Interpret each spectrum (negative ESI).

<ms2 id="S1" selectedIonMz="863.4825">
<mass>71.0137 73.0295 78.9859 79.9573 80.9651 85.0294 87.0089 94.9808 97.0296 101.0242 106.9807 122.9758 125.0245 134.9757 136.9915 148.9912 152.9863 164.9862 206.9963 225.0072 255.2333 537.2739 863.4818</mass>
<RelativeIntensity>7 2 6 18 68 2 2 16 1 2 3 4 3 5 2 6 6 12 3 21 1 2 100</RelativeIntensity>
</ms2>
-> Not annotated. CE 27.5.

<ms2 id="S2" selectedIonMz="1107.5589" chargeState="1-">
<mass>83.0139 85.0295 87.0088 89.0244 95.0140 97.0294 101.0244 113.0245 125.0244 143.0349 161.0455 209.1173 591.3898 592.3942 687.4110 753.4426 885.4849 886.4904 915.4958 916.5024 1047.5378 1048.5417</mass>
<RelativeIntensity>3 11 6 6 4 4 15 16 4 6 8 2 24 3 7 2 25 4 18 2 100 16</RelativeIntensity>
<assignment>"" "C4H5O2-" "C3H3O3-" "C3H5O3-" "" "C5H5O2-" "C4H5O3-" "C5H5O3-" "C6H5O3-" "C6H7O4-" "C6H9O5-" "" "" "" "C39H59O10-" "" "C45H73O17-" "" "C46H75O18-" "" "C51H83O22- loss of C2H4O2" ""</assignment>
</ms2>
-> Likely formula C51H84O22 ([M+CH3COO]-, ion C53H87O24-). Confidence 0.95. CE 27.5.

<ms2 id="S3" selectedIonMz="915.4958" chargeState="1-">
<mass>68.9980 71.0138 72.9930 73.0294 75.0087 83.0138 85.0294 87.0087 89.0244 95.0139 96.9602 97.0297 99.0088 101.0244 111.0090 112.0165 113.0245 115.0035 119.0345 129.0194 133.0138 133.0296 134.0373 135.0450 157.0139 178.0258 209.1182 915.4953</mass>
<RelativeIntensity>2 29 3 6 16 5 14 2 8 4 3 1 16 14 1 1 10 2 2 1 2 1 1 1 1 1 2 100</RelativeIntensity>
<assignment>"C3HO2-" "C3H3O2-" "C2HO3-" "C3H5O2-" "C2H3O3-" "C4H3O2-" "C4H5O2-" "C3H3O3-" "C3H5O3-" "C5H3O2-" "" "" "C4H3O3-" "C4H5O3-" "" "" "C5H5O3-" "C4H3O4-" "C4H7O4-" "" "C4H5O5-" "C8H5O2-" "" "" "" "" "C12H17O3-" "C46H75O18- precursor"</assignment>
</ms2>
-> Likely formula C46H76O18 ([M-H]-, ion C46H75O18-). Confidence 0.87. CE 27.5.

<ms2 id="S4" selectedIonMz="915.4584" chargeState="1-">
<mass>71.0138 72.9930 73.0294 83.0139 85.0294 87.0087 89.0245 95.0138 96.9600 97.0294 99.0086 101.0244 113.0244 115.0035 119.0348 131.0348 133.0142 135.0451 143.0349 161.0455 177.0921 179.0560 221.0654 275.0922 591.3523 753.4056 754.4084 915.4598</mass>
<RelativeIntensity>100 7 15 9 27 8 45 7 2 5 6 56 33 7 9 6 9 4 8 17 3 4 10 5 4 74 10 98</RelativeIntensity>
<assignment>"C3H3O2-" "C2HO3-" "C3H5O2-" "C4H3O2-" "C4H5O2-" "C3H3O3-" "C3H5O3-" "C5H3O2-" "" "C5H5O2-" "C4H3O3-" "C4H5O3-" "C5H5O3-" "" "C4H7O4-" "C5H7O4-" "" "" "C6H7O4-" "C6H9O5-" "" "C6H11O6-" "" "" "" "" "" "C45H71O19- precursor"</assignment>
</ms2>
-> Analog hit: a known compound | COC1C(O)C(OC2CCC3(C)C(CCC45CCC6C7(COC(=O)C7)OC4(O)C6(C)CCC35)C2)OC(C)C1OC1OC(CO)C(OC2OC(CO)C(O)C(O)C2O)C(O)C1O | [M-H]- | delta +42.0470 | +C3H6. (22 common, 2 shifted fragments) Formula C45H72O19, [M-H]-. The formula is firmer than the structure. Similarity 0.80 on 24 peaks. CE 27.5.

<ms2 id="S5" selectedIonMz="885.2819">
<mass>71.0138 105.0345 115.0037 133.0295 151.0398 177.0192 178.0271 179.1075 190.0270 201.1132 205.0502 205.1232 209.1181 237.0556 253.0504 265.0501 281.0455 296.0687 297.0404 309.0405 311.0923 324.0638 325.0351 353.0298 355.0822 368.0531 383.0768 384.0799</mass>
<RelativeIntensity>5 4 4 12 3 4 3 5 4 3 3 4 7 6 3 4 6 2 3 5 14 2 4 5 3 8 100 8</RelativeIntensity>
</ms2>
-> Unknown. CE 27.5.

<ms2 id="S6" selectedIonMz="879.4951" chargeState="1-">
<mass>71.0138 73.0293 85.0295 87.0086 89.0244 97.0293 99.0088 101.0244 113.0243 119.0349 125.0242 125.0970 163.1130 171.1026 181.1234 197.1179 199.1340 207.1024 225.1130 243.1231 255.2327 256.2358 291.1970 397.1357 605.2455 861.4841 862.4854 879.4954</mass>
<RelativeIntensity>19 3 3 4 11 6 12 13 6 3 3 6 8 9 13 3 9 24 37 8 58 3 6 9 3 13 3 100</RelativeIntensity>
<assignment>"C3H3O2-" "C3H5O2-" "C4H5O2-" "C3H3O3-" "C3H5O3-" "C5H5O2-" "C4H3O3-" "C4H5O3-" "C5H5O3-" "C4H7O4-" "C6H5O3-" "C8H13O-" "C11H15O-" "C9H15O3-" "C11H17O2-" "" "C11H19O3-" "C12H15O3-" "C12H17O4-" "" "C16H31O2-" "" "C18H27O3-" "C15H25O12-" "C27H41O15-" "" "" "C43H75O18- precursor"</assignment>
</ms2>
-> Likely formula C43H76O18 ([M-H]-, ion C43H75O18-). Confidence 0.90. CE 27.5.

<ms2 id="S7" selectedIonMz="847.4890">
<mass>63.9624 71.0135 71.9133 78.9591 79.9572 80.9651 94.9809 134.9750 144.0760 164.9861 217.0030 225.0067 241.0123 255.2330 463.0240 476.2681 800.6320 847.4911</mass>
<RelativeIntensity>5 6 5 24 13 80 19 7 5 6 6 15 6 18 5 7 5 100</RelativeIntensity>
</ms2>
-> Unassigned. CE 27.5.

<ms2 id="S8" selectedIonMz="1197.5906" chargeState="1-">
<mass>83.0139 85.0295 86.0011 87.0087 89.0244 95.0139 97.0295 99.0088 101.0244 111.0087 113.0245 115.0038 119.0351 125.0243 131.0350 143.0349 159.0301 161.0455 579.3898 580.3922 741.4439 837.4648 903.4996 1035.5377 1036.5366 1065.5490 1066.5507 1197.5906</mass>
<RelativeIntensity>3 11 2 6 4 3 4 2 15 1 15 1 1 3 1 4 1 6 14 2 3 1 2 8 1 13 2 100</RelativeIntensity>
<assignment>"C4H3O2-" "C4H5O2-" "" "C3H3O3-" "C3H5O3-" "C5H3O2-" "C5H5O2-" "C4H3O3-" "C4H5O3-" "C5H3O3-" "C5H5O3-" "C4H3O4-" "C4H7O4-" "C6H5O3-" "C5H7O4-" "C6H7O4-" "C6H7O5-" "C6H9O5-" "" "" "C39H65O13-" "C44H69O15-" "C45H75O18-" "C50H83O22-" "C46H84O25-•" "C51H85O23-" "" "C56H93O27- precursor"</assignment>
</ms2>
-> Likely formula C56H94O27 ([M-H]-, ion C56H93O27-). Likely class: Steroids and steroid derivatives. Confidence 0.97. CE 27.5.

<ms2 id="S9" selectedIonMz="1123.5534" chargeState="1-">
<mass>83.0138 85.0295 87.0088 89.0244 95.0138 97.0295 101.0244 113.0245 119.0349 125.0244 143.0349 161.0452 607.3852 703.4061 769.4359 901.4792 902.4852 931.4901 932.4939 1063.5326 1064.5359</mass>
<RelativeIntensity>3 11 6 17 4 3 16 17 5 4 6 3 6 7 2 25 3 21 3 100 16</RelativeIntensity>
<assignment>"" "C4H5O2-" "C3H3O3-" "C3H5O3-" "C5H3O2-" "" "C4H5O3-" "C5H5O3-" "C4H7O4-" "C6H5O3-" "C6H7O4-" "" "" "C39H59O11-" "" "" "" "" "" "C51H83O23- loss of C2H4O2" ""</assignment>
</ms2>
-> Likely formula C51H84O23 ([M+CH3COO]-, ion C53H87O25-). Confidence 0.97. CE 27.5.

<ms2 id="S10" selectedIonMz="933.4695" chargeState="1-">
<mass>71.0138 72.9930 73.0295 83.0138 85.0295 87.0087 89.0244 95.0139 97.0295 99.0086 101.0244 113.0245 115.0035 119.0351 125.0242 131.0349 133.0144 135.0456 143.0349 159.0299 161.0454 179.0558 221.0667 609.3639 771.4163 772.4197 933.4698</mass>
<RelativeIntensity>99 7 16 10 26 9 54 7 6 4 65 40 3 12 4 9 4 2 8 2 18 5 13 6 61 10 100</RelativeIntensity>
<assignment>"C3H3O2-" "C2HO3-" "C3H5O2-" "C4H3O2-" "C4H5O2-" "C3H3O3-" "C3H5O3-" "C5H3O2-" "C5H5O2-" "C4H3O3-" "C4H5O3-" "C5H5O3-" "" "C4H7O4-" "" "C5H7O4-" "" "" "C6H7O4-" "" "C6H9O5-" "C6H11O6-" "C8H13O7-" "" "" "" "C45H73O20- precursor"</assignment>
</ms2>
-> Likely formula C45H74O20 ([M-H]-, ion C45H73O20-). Confidence 0.97. CE 27.5.
Ranked candidates for C45H74O20 [M-H]-: CC1CCC2(OC1)OC1C(O)C3C4CCC5CC(OC6OC(CO)C(OC7OC(CO)C(O)C(O)C7OC7OC(CO)C(O)C(O)C7O)C(O)C6O)C(O)CC5(C)C4CCC3(C)C1C2C 0.16; C=C(CCC1(O)OC2CC3C4CCC5CC(OC6OC(CO)C(O)C(O)C6OC6OC(CO)C(O)C(O)C6O)C(O)CC5(C)C4CCC3(C)C2C1C)COC1OC(CO)C(O)C(O)C1O 0.05; CC(COC1OC(CO)C(O)C(O)C1O)CC(O)C1OC2CC3C4CCC5CC(OC6OC(CO)C(O)C(O)C6OC6OC(CO)C(O)C(O)C6O)CCC5(C)C4CC(=O)C3(C)C2C1C 0.05; CC1CCC2(OC1)OC1CC3C4CC(O)C5CC(OC6OC(CO)C(OC7OC(CO)C(O)C(O)C7OC7OC(CO)C(O)C(O)C7O)C(O)C6O)C(O)CC5(C)C4CCC3(C)C1C2C (in silico) 0.03; not listed 0.71

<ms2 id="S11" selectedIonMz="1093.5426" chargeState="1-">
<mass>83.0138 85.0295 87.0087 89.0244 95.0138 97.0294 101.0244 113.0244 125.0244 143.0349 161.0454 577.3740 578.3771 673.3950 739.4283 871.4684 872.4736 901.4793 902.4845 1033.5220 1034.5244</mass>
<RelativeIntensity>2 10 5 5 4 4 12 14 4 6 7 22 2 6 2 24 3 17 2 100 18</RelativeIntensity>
<assignment>"" "C4H5O2-" "C3H3O3-" "C3H5O3-" "" "C5H5O2-" "C4H5O3-" "C5H5O3-" "C6H5O3-" "C6H7O4-" "C6H9O5-" "" "" "" "" "" "" "" "" "C50H81O22- loss of C2H4O2" ""</assignment>
</ms2>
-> Likely formula C50H82O22 ([M+CH3COO]-, ion C52H85O24-). Likely class: Steroids and steroid derivatives. Confidence 0.99. CE 27.5.

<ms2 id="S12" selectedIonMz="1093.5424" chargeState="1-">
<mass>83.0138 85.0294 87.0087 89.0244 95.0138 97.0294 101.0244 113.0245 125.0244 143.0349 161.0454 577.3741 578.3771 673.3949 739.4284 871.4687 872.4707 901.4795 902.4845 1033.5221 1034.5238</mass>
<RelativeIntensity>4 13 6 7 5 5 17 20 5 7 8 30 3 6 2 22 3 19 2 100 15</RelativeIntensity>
<assignment>"" "C4H5O2-" "C3H3O3-" "C3H5O3-" "C5H3O2-" "C5H5O2-" "C4H5O3-" "C5H5O3-" "C6H5O3-" "C6H7O4-" "C6H9O5-" "" "" "" "" "" "" "" "" "C50H81O22- loss of C2H4O2" ""</assignment>
</ms2>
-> Likely formula C50H82O22 ([M+CH3COO]-, ion C52H85O24-). Confidence 0.99. CE 27.5.

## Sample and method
Source given for the study: Solanum nigrum
Mass spectrometer: Q Exactive
Project: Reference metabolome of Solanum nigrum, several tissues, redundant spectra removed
